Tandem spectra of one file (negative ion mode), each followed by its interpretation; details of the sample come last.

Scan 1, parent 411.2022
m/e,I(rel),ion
119.0353,1,
113.0247,1,
101.0245,2,
89.0244,4,
73.0295,1,
71.0138,5,C3H3O2-
61.9883,2,
60.0171,1,
59.0138,100,C2H3O2-
Assignment: Ion C21H31O8-, likely [M-H]- of C21H32O8; structure open. Collision energy 27.5.
Possible structures for C21H32O8 [M-H]- (probability): CC(=O)OCC1OC(OC(C)C=CC2C(C)=CC(=O)CC2(C)C)C(O)C(O)C1O 29% | CC(=O)OC1C(OC(C)C=CC2C(C)=CC(=O)CC2(C)C)OC(CO)C(O)C1O (in silico) 3% | something else 68%

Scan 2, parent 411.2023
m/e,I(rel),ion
189.1282,1,
179.0562,1,
161.0453,4,
155.0349,1,
149.0459,1,
143.0350,2,
137.0971,8,C9H13O-
131.0352,2,
125.0247,1,
119.0349,3,
113.0244,11,C5H5O3-
101.0244,26,C4H5O3-
95.0139,1,
89.0244,9,C3H5O3-
85.0295,4,C4H5O2-
83.0139,6,C4H3O2-
73.0294,28,C3H5O2-
71.0138,22,C3H3O2-
59.0138,100,C2H3O2-
57.0345,1,
Assignment: Ion C21H31O8-, likely [M-H]- of C21H32O8; structure open. Collision energy 27.5.
Possible structures for C21H32O8 [M-H]- (probability): CC(=O)OCC1OC(OC(C)C=CC2C(C)=CC(=O)CC2(C)C)C(O)C(O)C1O 29% | CC(=O)OC1C(OC(C)C=CC2C(C)=CC(=O)CC2(C)C)OC(CO)C(O)C1O (in silico) 3% | something else 68%

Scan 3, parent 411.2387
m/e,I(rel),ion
294.2146,12,
293.2123,100,C18H29O3-
276.2048,8,
275.2011,90,C18H27O2-
231.2109,5,
171.1029,43,C9H15O3-
135.0301,58,C4H7O5-
121.1023,23,C9H13-
117.9215,4,
110.9429,4,
99.0083,4,C4H3O3-
89.0246,9,C3H5O3-
75.0086,51,C2H3O3-
71.0134,3,
61.9882,25,
59.0137,19,C2H3O2-
Assignment: The ion is C22H35O7-. Collision energy 27.5.

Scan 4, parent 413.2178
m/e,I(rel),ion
371.2069,5,C19H31O7- loss of C2H2O
353.1971,1,
209.1553,1,
161.0455,2,
113.0244,3,
101.0243,5,C4H5O3-
89.0243,1,
85.0294,3,
83.0138,1,
73.0294,4,
71.0137,6,C3H3O2-
60.0170,1,
59.0137,100,C2H3O2-
Assignment: Ion C21H33O8-, likely [M-H]- of C21H34O8; structure open. Collision energy 27.5.
Possible structures for C21H34O8 [M-H]- (probability): CC(=O)OC1C(OC(C)CCC2C(C)=CC(=O)CC2(C)C)OC(CO)C(O)C1O (in silico) 10% | something else 90%

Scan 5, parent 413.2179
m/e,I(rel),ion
119.0351,1,
113.0244,2,
101.0243,3,
89.0245,3,
85.0295,1,
73.0295,2,
71.0138,4,
59.0138,100,C2H3O2-
Assignment: Ion C21H33O8-, likely [M-H]- of C21H34O8; structure open. Collision energy 27.5.
Possible structures for C21H34O8 [M-H]- (probability): CC(=O)OC1C(OC(C)CCC2C(C)=CC(=O)CC2(C)C)OC(CO)C(O)C1O (in silico) 10% | something else 90%

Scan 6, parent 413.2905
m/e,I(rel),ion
262.7703,1,
213.7622,1,
181.8385,1,
59.0138,100,C2H3O2-
Assignment: The ion is C23H41O6-. Collision energy 27.5.

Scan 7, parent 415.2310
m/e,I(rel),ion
415.2307,17,precursor
338.2205,11,
337.2171,100,C23H29O2- loss of C2H6OS
322.1941,1,
309.2217,2,
307.1692,1,
280.1464,1,
187.1126,2,
163.1127,3,
149.0971,2,
147.0816,3,
77.0066,75,C2H5OS-
74.9909,6,C2H3OS-
59.0138,2,
Assignment: The ion is C25H35O3S-. Collision energy 27.5.

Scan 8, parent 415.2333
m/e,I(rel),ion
415.2345,1,precursor
374.2287,1,
373.2227,10,C19H33O7- loss of C2H2O
355.2140,1,
161.0451,3,
119.0348,2,
113.0243,5,C5H5O3-
101.0244,7,C4H5O3-
95.0140,1,
89.0244,7,C3H5O3-
85.0296,3,
83.0140,1,
73.0294,3,
71.0138,11,C3H3O2-
60.0171,1,
59.0138,100,C2H3O2-
Assignment: Ion C21H35O8-, likely [M-H]- of C21H36O8; structure open. Collision energy 27.5.

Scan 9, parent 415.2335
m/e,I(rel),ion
373.2241,2,
295.0619,1,
267.1249,2,
223.1335,3,
161.0459,1,
119.0351,1,
113.0245,2,
101.0244,4,
96.9601,10,
89.0242,2,
85.0296,2,
75.0087,1,
73.0293,2,
71.0138,4,C3H3O2-
60.0171,1,
59.0138,100,C2H3O2-
Assignment: Ion C21H35O8-, likely [M-H]- of C21H36O8; structure open. Collision energy 27.5.

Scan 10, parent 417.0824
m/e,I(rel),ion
417.0825,100,precursor
399.0719,20,C20H15O9- loss of H2O
381.0638,4,
358.0648,8,
357.1540,14,
357.0613,80,C18H13O8- loss of C2H4O2
339.0502,11,C18H11O7- loss of C2H6O3
328.0537,7,
327.0507,83,C17H11O7- loss of C3H6O3
324.0265,3,
311.0564,9,C17H11O6-
299.0552,18,
298.0475,30,C16H10O6-•
297.0402,43,C16H9O6-
285.0404,24,C15H9O6-
284.0324,11,C15H8O6-•
269.1028,3,
269.0446,4,
175.0401,5,C10H7O3-
165.0916,3,
163.0399,4,C9H7O3-
163.0033,5,
161.0455,19,C6H9O5-
161.0255,4,C9H5O3-
133.0294,21,C8H5O2-
119.0349,3,
113.0245,11,C5H5O3-
109.0294,3,
101.0244,15,C4H5O3-
89.0243,6,C3H5O3-
85.0296,10,C4H5O2-
83.0139,3,
73.0294,7,C3H5O2-
71.0138,21,C3H3O2-
61.9883,85,
59.0138,89,C2H3O2-
Assignment: The ion is C20H17O10-. Collision energy 27.5.

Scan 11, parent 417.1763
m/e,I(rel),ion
385.1507,2,
368.1431,2,
367.1395,32,C18H23O8- loss of CH6O2
367.0957,2,
349.1285,3,
325.1277,2,
307.1196,7,C16H19O6-
305.1381,1,
283.3373,1,
267.1235,4,
265.1074,1,
263.1282,2,
237.1108,1,
233.1198,1,
223.1336,3,
211.1342,12,C12H19O3-
193.1233,2,
175.0245,3,
174.0169,26,C6H6O6-•
173.0092,10,C6H5O6-
165.1278,1,
156.0063,1,
142.9985,13,C5H3O5-
124.9876,1,
115.0034,1,
112.9881,9,C4HO4-
99.0087,6,C4H3O3-
83.0137,1,
75.0086,2,
73.0294,1,
72.9932,2,
71.0137,3,
60.0170,2,
59.0138,100,C2H3O2-
Assignment: Ion C19H29O10-, likely [M-H]- of C19H30O10; structure open. Collision energy 27.5.

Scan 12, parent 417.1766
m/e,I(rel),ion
385.1499,4,C18H25O9- loss of CH4O
367.1392,68,C18H23O8- loss of CH6O2
349.1275,6,
337.1835,9,
329.0653,7,
307.1187,17,C16H19O6-
285.0758,11,
267.1230,10,C14H19O5-
211.1337,26,C12H19O3-
209.0453,15,C10H9O5-
207.1377,3,
183.1385,4,
175.0245,4,C6H7O6-
174.0167,47,C6H6O6-•
173.0093,20,C6H5O6-
163.0398,13,C9H7O3-
156.0062,4,
142.9982,25,C5H3O5-
121.0295,76,C7H5O2-
119.0505,17,C8H7O-
115.0035,6,C4H3O4-
113.0244,4,C5H5O3-
112.9878,14,C4HO4-
111.0089,4,
101.0247,5,C4H5O3-
99.0086,13,C4H3O3-
95.0249,10,
89.0245,4,C3H5O3-
85.0293,5,C4H5O2-
75.0086,19,C2H3O3-
72.9931,17,C2HO3-
71.0136,15,C3H3O2-
61.9881,7,
60.0166,3,
59.0138,100,C2H3O2-
57.0343,5,C3H5O-
Assignment: Ion C19H29O10-, likely [M-H]- of C19H30O10; structure open. Collision energy 27.5.

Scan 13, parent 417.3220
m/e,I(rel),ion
391.7562,1,
235.9715,1,
217.2178,1,
147.8589,1,
74.9835,1,
63.0502,1,
59.0138,100,C2H3O2-
Assignment: The ion is C23H45O6-. Collision energy 27.5.

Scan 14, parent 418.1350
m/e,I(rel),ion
418.1360,1,precursor
165.0551,1,
164.0352,3,
161.0456,1,
151.0613,3,
137.0242,1,
136.0404,18,C7H6NO2-
123.0281,3,
122.0247,100,C6H4NO2-
119.0348,1,
113.0244,2,
101.0244,2,
96.9601,3,
89.0243,1,
78.0348,2,
71.0138,3,
61.9883,1,
59.0137,4,
Assignment: Precursor ion composition C17H24NO11-; no structure assigned. Collision energy 27.5.

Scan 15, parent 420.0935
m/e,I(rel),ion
420.0933,16,precursor
154.0225,2,
153.0193,77,C7H5O4-
137.0239,1,
135.0089,6,
122.0248,12,C6H4NO2-
110.0327,2,
109.0295,100,C6H5O2-
91.0190,1,
70.0851,1,
67.0188,3,
65.0396,8,C5H5-
61.9882,1,
59.0138,4,
Assignment: Formula only (level 4): C19H19NO10, [M-H]-. Collision energy 27.5.

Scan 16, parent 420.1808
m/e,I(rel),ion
420.1809,100,precursor
402.1706,6,C17H28N3O6S- loss of H2O
377.1805,4,
322.0888,8,C16H18O5S-•
286.1042,26,C11H16N3O6-
268.0938,11,C11H14N3O5-
240.1320,3,
224.1032,2,
197.0567,2,
196.0726,14,C8H10N3O3-
184.0486,4,
179.0460,9,C8H7N2O3-
178.0620,8,C8H8N3O2-
159.0777,3,
157.0618,46,C6H9N2O3-
153.0663,3,
153.0191,2,
152.0829,8,C7H10N3O-
135.0560,6,C7H7N2O-
133.0692,14,C6H13OS-
129.0387,3,
128.0354,72,C5H6NO3-
127.0514,4,C5H7N2O2-
113.0357,3,C4H5N2O2-
111.0198,3,C4H3N2O2-
109.0296,3,
101.0243,3,
89.0242,3,C3H5O3-
88.0402,7,C3H6NO2-
87.0563,13,C3H7N2O-
86.0248,2,
85.0407,37,C3H5N2O-
82.0298,5,C4H4NO-
71.0138,11,C3H3O2-
61.9883,11,
59.0137,13,C2H3O2-
Assignment: The ion is C17H30N3O7S-. Collision energy 27.5.

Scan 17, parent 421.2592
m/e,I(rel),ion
421.2597,100,precursor
404.2526,7,
403.2481,47,C24H35O5- loss of H2O
385.2381,5,C24H33O4- loss of 2 H2O
249.1492,10,C15H21O3-
233.1544,26,C15H21O2-
231.1394,2,
215.1440,2,
211.1333,4,C12H19O3-
209.1175,2,
205.1596,3,C14H21O-
189.1641,2,
187.1490,2,
172.1077,2,
171.1028,18,C9H15O3-
125.0971,8,C8H13O-
119.0500,2,C8H7O-
111.0813,2,C7H11O-
109.0657,2,C7H9O-
106.1071,1,
97.0654,3,C6H9O-
85.0657,2,
83.0502,7,C5H7O-
61.9883,3,
59.0138,9,C2H3O2-
57.9919,1,
Assignment: The ion is C24H37O6-. Collision energy 27.5.

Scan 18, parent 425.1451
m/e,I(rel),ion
261.0621,3,
164.0788,1,
163.0763,21,C10H11O2-
161.0456,12,C6H9O5-
159.0300,1,
148.0530,36,C9H8O2-•
143.0345,2,
117.0194,3,
113.0244,8,C5H5O3-
101.0244,11,C4H5O3-
100.0120,2,
99.0088,100,C4H3O3-
96.9601,5,
89.0246,1,
85.0295,5,C4H5O2-
83.0139,2,
73.0294,16,C3H5O2-
71.0138,11,C3H3O2-
68.9982,34,C3HO2-
61.9882,2,
59.0138,9,C2H3O2-
Assignment: Ion C20H25O10-, likely [M-H]- of C20H26O10; structure open. Collision energy 27.5.

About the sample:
Source given for the study: Erythrina variegata
Mass spectrometer: Q Exactive
Data set: Reference metabolome of Erythrina variegata, several tissues, redundant spectra removed
